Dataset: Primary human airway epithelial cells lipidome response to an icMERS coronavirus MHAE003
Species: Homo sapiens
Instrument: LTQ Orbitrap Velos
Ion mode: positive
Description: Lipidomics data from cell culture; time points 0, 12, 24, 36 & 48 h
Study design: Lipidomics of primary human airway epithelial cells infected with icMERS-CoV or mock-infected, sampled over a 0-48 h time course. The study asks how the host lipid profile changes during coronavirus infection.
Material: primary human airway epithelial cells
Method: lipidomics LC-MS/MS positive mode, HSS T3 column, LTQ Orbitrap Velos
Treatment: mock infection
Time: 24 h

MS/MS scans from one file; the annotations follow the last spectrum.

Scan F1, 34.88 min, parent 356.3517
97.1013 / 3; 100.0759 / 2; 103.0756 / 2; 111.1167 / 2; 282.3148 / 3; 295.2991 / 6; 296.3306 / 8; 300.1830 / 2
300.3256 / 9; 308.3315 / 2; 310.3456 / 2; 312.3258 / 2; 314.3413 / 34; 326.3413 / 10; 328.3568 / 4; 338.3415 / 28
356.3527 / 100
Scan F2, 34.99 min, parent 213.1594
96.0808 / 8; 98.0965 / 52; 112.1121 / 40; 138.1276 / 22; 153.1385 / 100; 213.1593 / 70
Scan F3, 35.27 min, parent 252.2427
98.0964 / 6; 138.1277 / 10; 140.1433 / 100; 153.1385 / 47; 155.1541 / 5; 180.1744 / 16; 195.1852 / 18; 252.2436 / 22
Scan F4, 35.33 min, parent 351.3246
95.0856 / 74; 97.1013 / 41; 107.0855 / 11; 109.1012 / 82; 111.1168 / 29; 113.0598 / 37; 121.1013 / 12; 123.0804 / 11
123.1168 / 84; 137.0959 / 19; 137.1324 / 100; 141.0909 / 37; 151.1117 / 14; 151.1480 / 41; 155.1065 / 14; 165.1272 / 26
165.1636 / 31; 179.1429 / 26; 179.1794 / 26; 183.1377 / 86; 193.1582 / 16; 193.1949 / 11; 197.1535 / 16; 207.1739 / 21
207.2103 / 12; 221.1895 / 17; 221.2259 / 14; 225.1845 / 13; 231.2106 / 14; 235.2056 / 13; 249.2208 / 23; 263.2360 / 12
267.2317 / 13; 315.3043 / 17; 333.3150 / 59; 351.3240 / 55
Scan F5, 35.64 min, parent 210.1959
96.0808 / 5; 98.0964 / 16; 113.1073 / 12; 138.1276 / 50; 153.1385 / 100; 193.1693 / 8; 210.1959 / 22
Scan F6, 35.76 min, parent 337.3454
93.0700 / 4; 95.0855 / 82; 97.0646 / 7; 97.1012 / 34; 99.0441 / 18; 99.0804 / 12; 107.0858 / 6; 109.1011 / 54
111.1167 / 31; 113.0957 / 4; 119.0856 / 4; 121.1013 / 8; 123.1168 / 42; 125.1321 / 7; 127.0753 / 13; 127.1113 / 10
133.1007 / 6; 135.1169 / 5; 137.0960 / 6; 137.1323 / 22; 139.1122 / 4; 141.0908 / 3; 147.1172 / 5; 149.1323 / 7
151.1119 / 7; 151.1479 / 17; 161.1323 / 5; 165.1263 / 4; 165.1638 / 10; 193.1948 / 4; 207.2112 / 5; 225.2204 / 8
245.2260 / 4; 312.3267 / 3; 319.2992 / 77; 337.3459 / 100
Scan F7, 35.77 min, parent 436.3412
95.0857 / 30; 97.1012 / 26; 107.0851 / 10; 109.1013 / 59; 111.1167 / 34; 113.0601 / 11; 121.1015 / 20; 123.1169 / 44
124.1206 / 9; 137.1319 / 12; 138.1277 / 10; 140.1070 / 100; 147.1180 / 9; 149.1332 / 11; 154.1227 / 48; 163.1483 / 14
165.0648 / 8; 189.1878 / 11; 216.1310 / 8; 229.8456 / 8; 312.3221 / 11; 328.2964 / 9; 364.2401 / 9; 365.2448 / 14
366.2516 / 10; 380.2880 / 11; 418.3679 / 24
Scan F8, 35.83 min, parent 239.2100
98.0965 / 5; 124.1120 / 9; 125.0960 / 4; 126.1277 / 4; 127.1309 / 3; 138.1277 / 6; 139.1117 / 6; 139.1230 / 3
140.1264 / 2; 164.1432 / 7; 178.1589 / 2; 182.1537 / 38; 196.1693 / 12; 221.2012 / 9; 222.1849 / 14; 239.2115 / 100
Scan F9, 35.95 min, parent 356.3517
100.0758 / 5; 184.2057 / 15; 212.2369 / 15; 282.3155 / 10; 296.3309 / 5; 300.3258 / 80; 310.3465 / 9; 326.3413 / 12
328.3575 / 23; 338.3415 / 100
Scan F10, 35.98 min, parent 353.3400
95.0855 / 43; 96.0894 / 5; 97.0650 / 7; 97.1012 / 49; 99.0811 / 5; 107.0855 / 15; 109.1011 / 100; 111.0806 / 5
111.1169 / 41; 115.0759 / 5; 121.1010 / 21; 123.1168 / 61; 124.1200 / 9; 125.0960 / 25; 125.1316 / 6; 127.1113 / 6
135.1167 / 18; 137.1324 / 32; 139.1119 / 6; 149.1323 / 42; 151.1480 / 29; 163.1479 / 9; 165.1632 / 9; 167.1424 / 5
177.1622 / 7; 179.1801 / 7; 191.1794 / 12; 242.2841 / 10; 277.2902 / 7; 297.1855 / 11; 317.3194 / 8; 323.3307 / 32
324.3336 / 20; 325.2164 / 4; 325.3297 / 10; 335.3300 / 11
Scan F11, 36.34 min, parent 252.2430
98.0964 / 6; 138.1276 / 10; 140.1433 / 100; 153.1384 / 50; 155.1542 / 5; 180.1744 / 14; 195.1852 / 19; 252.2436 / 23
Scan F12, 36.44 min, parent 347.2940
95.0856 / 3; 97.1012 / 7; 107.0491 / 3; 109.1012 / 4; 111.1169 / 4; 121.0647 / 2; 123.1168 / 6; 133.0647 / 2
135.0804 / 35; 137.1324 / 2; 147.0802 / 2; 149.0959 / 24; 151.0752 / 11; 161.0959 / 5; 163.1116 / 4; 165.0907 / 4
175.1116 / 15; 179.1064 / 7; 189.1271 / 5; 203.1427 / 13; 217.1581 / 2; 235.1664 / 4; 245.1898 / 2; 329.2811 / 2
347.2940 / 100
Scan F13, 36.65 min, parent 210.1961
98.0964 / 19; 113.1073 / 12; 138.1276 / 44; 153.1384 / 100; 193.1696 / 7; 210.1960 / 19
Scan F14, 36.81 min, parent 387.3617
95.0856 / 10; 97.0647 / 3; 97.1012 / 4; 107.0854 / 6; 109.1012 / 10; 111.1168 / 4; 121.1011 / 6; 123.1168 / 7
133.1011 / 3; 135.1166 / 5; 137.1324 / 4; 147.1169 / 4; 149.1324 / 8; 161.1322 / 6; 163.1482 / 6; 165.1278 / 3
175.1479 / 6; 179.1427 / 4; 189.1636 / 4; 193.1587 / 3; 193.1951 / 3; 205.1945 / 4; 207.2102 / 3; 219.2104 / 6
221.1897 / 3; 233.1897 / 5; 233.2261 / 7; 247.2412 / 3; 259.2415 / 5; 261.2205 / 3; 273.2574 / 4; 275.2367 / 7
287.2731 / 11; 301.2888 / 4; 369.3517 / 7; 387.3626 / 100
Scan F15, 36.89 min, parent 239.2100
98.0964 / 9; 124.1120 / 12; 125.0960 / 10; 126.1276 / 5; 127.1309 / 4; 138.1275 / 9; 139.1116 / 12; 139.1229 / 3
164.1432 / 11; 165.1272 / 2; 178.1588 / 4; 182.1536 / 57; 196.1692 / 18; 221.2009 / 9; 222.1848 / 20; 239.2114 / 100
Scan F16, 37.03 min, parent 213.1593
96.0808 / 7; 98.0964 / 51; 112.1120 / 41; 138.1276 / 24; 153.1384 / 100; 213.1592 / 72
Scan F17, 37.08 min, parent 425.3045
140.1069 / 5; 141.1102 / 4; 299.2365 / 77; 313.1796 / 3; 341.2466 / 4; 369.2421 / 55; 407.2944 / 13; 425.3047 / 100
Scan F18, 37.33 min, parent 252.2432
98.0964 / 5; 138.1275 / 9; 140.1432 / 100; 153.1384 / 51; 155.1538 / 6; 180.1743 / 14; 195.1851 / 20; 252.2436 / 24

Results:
F1 (356.3517): Likely formula C22H45NO2 ([M+H]+, ion C22H46NO2+).
Peak assignments: 97.1013: C7H13+; 100.0759: C5H10NO+; 103.0756: C5H11O2+; 111.1167: C8H15+; 282.3148: C19H40N+ (loss of C3H6O2); 295.2991: C20H39O+ (loss of C2H7NO); 296.3306: C20H42N+ (loss of C2H4O2); 300.3256: C19H42NO+ (loss of C3H4O); 308.3315: C21H42N+ (loss of CH4O2); 310.3456: C21H44N+ (loss of CH2O2); 312.3258: C20H42NO+ (loss of C2H4O); 314.3413: C20H44NO+ (loss of C2H2O); 326.3413: C21H44NO+ (loss of CH2O); 328.3568: C21H46NO+ (loss of CO); 338.3415: C22H44NO+ (loss of H2O); 356.3527: precursor
F2 (213.1594): Likely formula C11H20N2O2 ([M+H]+, ion C11H21N2O2+).
Peak assignments: 96.0808: C6H10N+; 98.0965: C6H12N+; 112.1121: C7H14N+; 138.1276: C9H16N+ (loss of C2H5NO2); 153.1385: C9H17N2+ (loss of C2H4O2); 213.1593: precursor
F3 (252.2427): Likely formula C15H29N3 ([M+H]+, ion C15H30N3+).
Peak assignments: 98.0964: C6H12N+; 138.1277: C9H16N+; 140.1433: C9H18N+; 153.1385: C9H17N2+ (loss of C6H13N); 155.1541: C9H19N2+ (loss of C6H11N); 180.1744: C12H22N+ (loss of C3H8N2); 195.1852: C12H23N2+ (loss of C3H7N); 252.2436: precursor
F4 (351.3246): Composition C23H43O2+; not identified further.
Peak assignments: 95.0856: C7H11+; 97.1013: C7H13+; 107.0855: C8H11+; 109.1012: C8H13+; 111.1168: C8H15+; 113.0598: C6H9O2+; 121.1013: C9H13+; 123.0804: C8H11O+; 123.1168: C9H15+; 137.0959: C9H13O+; 137.1324: C10H17+; 141.0909: C8H13O2+; 151.1117: C10H15O+; 151.1480: C11H19+; 155.1065: C9H15O2+; 165.1272: C11H17O+; 165.1636: C12H21+; 179.1429: C12H19O+; 179.1794: C13H23+; 183.1377: C11H19O2+; 193.1582: C13H21O+; 193.1949: C14H25+; 197.1535: C12H21O2+; 207.1739: C14H23O+; 207.2103: C15H27+; 221.1895: C15H25O+; 221.2259: C16H29+; 225.1845: C14H25O2+; 235.2056: C16H27O+; 249.2208: C17H29O+; 263.2360: C18H31O+ (loss of C5H12O); 267.2317: C17H31O2+ (loss of C6H12); 315.3043: C23H39+ (loss of 2 H2O); 333.3150: C23H41O+ (loss of H2O); 351.3240: precursor
F5 (210.1959): Likely formula C12H23N3 ([M+H]+, ion C12H24N3+).
Peak assignments: 96.0808: C6H10N+; 98.0964: C6H12N+; 113.1073: C6H13N2+ (loss of C6H11N); 138.1276: C9H16N+ (loss of C3H8N2); 153.1385: C9H17N2+ (loss of C3H7N); 193.1693: C12H21N2+ (loss of NH3); 210.1959: precursor
F6 (337.3454): Likely formula C23H44O ([M+H]+, ion C23H45O+).
Structure candidates for C23H44O [M+H]+, most likely first: tricos-14-en-6-one, CCCCCCCCC=CCCCCCCCC(=O)CCCCC, p=0.09; tricos-14-en-2-one, CCCCCCCCC=CCCCCCCCCCCCC(C)=O, p=0.04; not listed, p=0.87
Peak assignments: 93.0700: C7H9+; 95.0855: C7H11+; 97.0646: C6H9O+; 97.1012: C7H13+; 99.0804: C6H11O+; 107.0858: C8H11+; 109.1011: C8H13+; 111.1167: C8H15+; 113.0957: C7H13O+; 121.1013: C9H13+; 123.1168: C9H15+; 125.1321: C9H17+; 127.1113: C8H15O+; 135.1169: C10H15+; 137.1323: C10H17+; 139.1122: C9H15O+; 149.1323: C11H17+; 151.1479: C11H19+; 165.1638: C12H21+; 193.1948: C14H25+; 207.2112: C15H27+; 225.2204: C15H29O+; 337.3459: precursor
F7 (436.3412): Composition C26H46NO4+; not identified further.
Peak assignments: 95.0857: C7H11+; 97.1012: C7H13+; 107.0851: C8H11+; 109.1013: C8H13+; 111.1167: C8H15+; 113.0601: C6H9O2+; 121.1015: C9H13+; 123.1169: C9H15+; 137.1319: C10H17+; 138.1277: C9H16N+; 140.1070: C8H14NO+; 149.1332: C11H17+; 154.1227: C9H16NO+; 163.1483: C12H19+
F8 (239.2100): Composition C14H27N2O+; not identified further.
Peak assignments: 98.0965: C6H12N+; 124.1120: C8H14N+; 125.0960: C8H13O+; 126.1277: C8H16N+; 138.1277: C9H16N+; 139.1117: C9H15O+; 139.1230: C8H15N2+; 164.1432: C11H18N+ (loss of C3H9NO); 178.1589: C12H20N+ (loss of C2H7NO); 182.1537: C11H20NO+ (loss of C3H7N); 196.1693: C12H22NO+ (loss of C2H5N); 221.2012: C14H25N2+ (loss of H2O); 222.1849: C14H24NO+ (loss of NH3); 239.2115: precursor
F9 (356.3517): Likely formula C22H45NO2 ([M+H]+, ion C22H46NO2+).
Peak assignments: 100.0758: C5H10NO+; 184.2057: C12H26N+; 212.2369: C14H30N+; 282.3155: C19H40N+ (loss of C3H6O2); 296.3309: C20H42N+ (loss of C2H4O2); 300.3258: C19H42NO+ (loss of C3H4O); 310.3465: C21H44N+ (loss of CH2O2); 326.3413: C21H44NO+ (loss of CH2O); 328.3575: C21H46NO+ (loss of CO); 338.3415: C22H44NO+ (loss of H2O)
F10 (353.3400): Likely formula C23H44O2 ([M+H]+, ion C23H45O2+).
Peak assignments: 95.0855: C7H11+; 97.0650: C6H9O+; 97.1012: C7H13+; 99.0811: C6H11O+; 107.0855: C8H11+; 109.1011: C8H13+; 111.0806: C7H11O+; 111.1169: C8H15+; 115.0759: C6H11O2+; 121.1010: C9H13+; 123.1168: C9H15+; 125.0960: C8H13O+; 125.1316: C9H17+; 127.1113: C8H15O+; 135.1167: C10H15+; 137.1324: C10H17+; 139.1119: C9H15O+; 149.1323: C11H17+; 151.1480: C11H19+; 163.1479: C12H19+; 165.1632: C12H21+; 167.1424: C11H19O+; 179.1801: C13H23+; 191.1794: C14H23+; 277.2902: C20H37+ (loss of C3H8O2); 317.3194: C23H41+ (loss of 2 H2O); 323.3307: C22H43O+ (loss of CH2O); 335.3300: C23H43O+ (loss of H2O)
F11 (252.2430): Likely formula C15H29N3 ([M+H]+, ion C15H30N3+).
Peak assignments: 98.0964: C6H12N+; 138.1276: C9H16N+; 140.1433: C9H18N+; 153.1384: C9H17N2+ (loss of C6H13N); 155.1542: C9H19N2+ (loss of C6H11N); 180.1744: C12H22N+ (loss of C3H8N2); 195.1852: C12H23N2+ (loss of C3H7N); 252.2436: precursor
F12 (347.2940): Composition C23H39O2+; not identified further.
Peak assignments: 95.0856: C7H11+; 97.1012: C7H13+; 107.0491: C7H7O+; 109.1012: C8H13+; 111.1169: C8H15+; 121.0647: C8H9O+; 123.1168: C9H15+; 133.0647: C9H9O+; 135.0804: C9H11O+; 137.1324: C10H17+; 147.0802: C10H11O+; 149.0959: C10H13O+; 151.0752: C9H11O2+; 161.0959: C11H13O+; 163.1116: C11H15O+; 165.0907: C10H13O2+; 175.1116: C12H15O+; 179.1064: C11H15O2+; 189.1271: C13H17O+; 203.1427: C14H19O+; 217.1581: C15H21O+; 245.1898: C17H25O+; 347.2940: precursor
F13 (210.1961): Likely formula C12H23N3 ([M+H]+, ion C12H24N3+).
Peak assignments: 98.0964: C6H12N+; 113.1073: C6H13N2+ (loss of C6H11N); 138.1276: C9H16N+ (loss of C3H8N2); 153.1384: C9H17N2+ (loss of C3H7N); 193.1696: C12H21N2+ (loss of NH3); 210.1960: precursor
F14 (387.3617): Composition C27H47O+; not identified further. Class: Steroids and steroid derivatives.
Peak assignments: 95.0856: C7H11+; 97.0647: C6H9O+; 97.1012: C7H13+; 107.0854: C8H11+; 109.1012: C8H13+; 111.1168: C8H15+; 121.1011: C9H13+; 123.1168: C9H15+; 133.1011: C10H13+; 135.1166: C10H15+; 137.1324: C10H17+; 147.1169: C11H15+; 149.1324: C11H17+; 161.1322: C12H17+; 163.1482: C12H19+; 165.1278: C11H17O+; 175.1479: C13H19+; 179.1427: C12H19O+; 189.1636: C14H21+; 193.1587: C13H21O+; 193.1951: C14H25+; 205.1945: C15H25+; 207.2102: C15H27+; 219.2104: C16H27+; 221.1897: C15H25O+; 233.1897: C16H25O+; 233.2261: C17H29+; 247.2412: C18H31+; 259.2415: C19H31+; 261.2205: C18H29O+; 273.2574: C20H33+; 275.2367: C19H31O+; 287.2731: C21H35+; 301.2888: C22H37+ (loss of C5H10O); 369.3517: C27H45+ (loss of H2O); 387.3626: precursor
F15 (239.2100): Composition C14H27N2O+; not identified further.
Peak assignments: 98.0964: C6H12N+; 124.1120: C8H14N+; 125.0960: C8H13O+; 126.1276: C8H16N+; 138.1275: C9H16N+; 139.1116: C9H15O+; 139.1229: C8H15N2+; 164.1432: C11H18N+ (loss of C3H9NO); 165.1272: C11H17O+ (loss of C3H10N2); 178.1588: C12H20N+ (loss of C2H7NO); 182.1536: C11H20NO+ (loss of C3H7N); 196.1692: C12H22NO+ (loss of C2H5N); 221.2009: C14H25N2+ (loss of H2O); 222.1848: C14H24NO+ (loss of NH3); 239.2114: precursor
F16 (213.1593): Likely formula C11H20N2O2 ([M+H]+, ion C11H21N2O2+).
Peak assignments: 96.0808: C6H10N+; 98.0964: C6H12N+; 112.1120: C7H14N+; 138.1276: C9H16N+ (loss of C2H5NO2); 153.1384: C9H17N2+ (loss of C2H4O2); 213.1592: precursor
F17 (425.3045): Composition C28H41O3+; not identified further.
Peak assignments: 299.2365: C21H31O+; 313.1796: C20H25O3+; 341.2466: C23H33O2+ (loss of C5H8O); 369.2421: C24H33O3+ (loss of C4H8); 407.2944: C28H39O2+ (loss of H2O); 425.3047: precursor
F18 (252.2432): Likely formula C15H29N3 ([M+H]+, ion C15H30N3+).
Peak assignments: 98.0964: C6H12N+; 138.1275: C9H16N+; 140.1432: C9H18N+; 153.1384: C9H17N2+ (loss of C6H13N); 155.1538: C9H19N2+ (loss of C6H11N); 180.1743: C12H22N+ (loss of C3H8N2); 195.1851: C12H23N2+ (loss of C3H7N); 252.2436: precursor
